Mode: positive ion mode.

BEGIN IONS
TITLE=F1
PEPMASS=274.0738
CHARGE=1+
56.0499 6 C3H6N+
60.0448 4
61.0109 11 C2H5S+
70.0654 14 C4H8N+
72.0810 7 C4H10N+
84.0808 30 C5H10N+
85.0283 6 C4H5O2+
86.0964 13 C5H12N+
89.0419 3
104.0529 15 C4H10NS+
130.0864 15 C6H12NO2+
133.0316 43 C5H9O2S+
153.0657 10
157.0433 10
157.1336 3
162.0547 25 C9H8NO2+
164.0701 6 C9H10NO2+
171.0771 12
208.0606 11 C10H10NO4+ (loss of CH6OS)
210.0580 16 C10H12NO2S+ (loss of CH2O2 + H2O)
256.0631 100 C11H14NO4S+ (loss of H2O)
274.0740 28 C11H16NO5S+ precursor
END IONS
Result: C11H16NO5S+; most likely C11H15NO5S as [M+H]+. No structure assigned. Likely class: Carboxylic acids and derivatives. Estimated probability 0.94. RT 0.6 min.
Ranked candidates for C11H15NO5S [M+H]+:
- CSCCC(NC(=O)c1ccc(CO)o1)C(=O)O (in silico), p=16%
- other, p=84%

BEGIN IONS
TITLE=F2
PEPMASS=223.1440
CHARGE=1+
55.0546 9 C4H7+
70.0652 8 C4H8N+
83.0490 4 C5H7O+
84.0809 30 C5H10N+
87.0439 4 C4H7O2+
95.0487 4 C6H7O+
101.0594 12 C5H9O2+
107.0494 4 C7H7O+
120.0807 53 C8H10N+
123.0915 24 C7H11N2+
130.0858 4 C6H12NO2+ (loss of C6H7N)
134.0961 11 C9H12N+ (loss of C3H7NO2)
137.1075 4 C8H13N2+ (loss of C4H6O2)
147.0586 8
162.1275 3 C11H16N+ (loss of CH3NO2)
163.0385 4
177.0902 8 C11H13O2+ (loss of CH6N2)
178.0498 8
178.0856 26 C10H12NO2+ (loss of C2H7N)
178.1225 12 C11H16NO+ (loss of CH3NO)
206.1167 9 C12H16NO2+ (loss of NH3)
223.1439 100 C12H19N2O2+ precursor
END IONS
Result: Ion formula probably C12H19N2O2+. Estimated probability 0.89. RT 0.6 min.

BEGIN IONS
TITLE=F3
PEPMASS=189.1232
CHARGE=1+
56.0499 6 C3H6N+
70.0653 16 C4H8N+
72.0809 9 C4H10N+
75.0555 20 C2H7N2O+
84.0807 33 C5H10N+
86.0599 6 C4H8NO+
86.0964 100 C5H12N+
98.0598 6
100.0754 5
116.0705 8 C5H10NO2+ (loss of C3H7NO)
126.0913 9 C7H12NO+ (loss of CH5NO2)
129.1020 4 C6H13N2O+ (loss of C2H4O2)
130.0858 5 C6H12NO2+ (loss of C2H5NO)
130.1225 5
132.1019 39 C6H14NO2+ (loss of C2H3NO)
142.0863 14
143.1179 61 C7H15N2O+ (loss of CH2O2)
146.0597 7
161.0594 14
162.0546 7
170.0802 4
172.0961 6 C8H14NO3+ (loss of NH3)
END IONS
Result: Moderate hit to Gly-Ile, CCC(C)C(NC(=O)CN)C(=O)O; C8H16N2O3 as [M+H]+. The formula is firmer than the structure. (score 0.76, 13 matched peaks). RT 0.6 min.

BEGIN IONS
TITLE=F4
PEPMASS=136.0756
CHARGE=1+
55.9348 5
56.9651 16
67.0544 9 C5H7+ (loss of C3H3NO)
76.9330 3
79.0544 16 C6H7+ (loss of C2H3NO)
81.0699 38 C6H9+ (loss of C2HNO)
91.0541 100 C7H7+ (loss of CH3NO)
93.0698 5 C7H9+ (loss of HNCO)
94.0652 3
107.0489 12 C7H7O+ (loss of CH3N)
108.0440 4
108.0806 5 C7H10N+ (loss of CO)
109.0646 46 C7H9O+ (loss of HCN)
118.0648 3
119.0489 52 C8H7O+ (loss of NH3)
136.0754 58 C8H10NO+ precursor
END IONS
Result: The ion is C8H10NO+. Estimated probability 1.00. RT 0.6 min.

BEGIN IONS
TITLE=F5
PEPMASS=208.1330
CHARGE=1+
55.0546 9 C4H7+
60.0811 9 C3H10N+
84.0807 14 C5H10N+
101.0596 12 C5H9O2+
103.0541 10 C8H7+
107.0490 11 C7H7O+
108.0807 39 C7H10N+
120.0809 4 C8H10N+ (loss of C4H8O2)
121.0645 3 C8H9O+ (loss of C4H9NO)
131.0490 27 C9H7O+ (loss of C3H11NO)
137.0593 3 C8H9O2+ (loss of C4H9N)
146.0965 3 C10H12N+ (loss of C2H6O2)
147.0799 3 C10H11O+ (loss of C2H7NO)
149.0597 22 C9H9O2+ (loss of C3H9N)
162.0549 12
162.0906 14 C10H12NO+ (loss of C2H6O)
163.0867 3
180.0660 3
190.0492 3
190.0859 4
191.1179 3
208.1330 100 C12H18NO2+ precursor
END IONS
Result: The ion is C12H18NO2+. Estimated probability 0.99. RT 0.6 min.

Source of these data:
Species: Mus musculus
Mass spectrometer: Q Exactive
Latitude and longitude as deposited: 42.06 N, 87.67 W
Sleep: sleep deprivation
Method: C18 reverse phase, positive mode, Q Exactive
Material: stool
Treatment: BBS (control)
Strain: C57BL/6N
Extract: methanol-water (1:1)
Time: post stress
Study: ONR Primary - Stool
Repository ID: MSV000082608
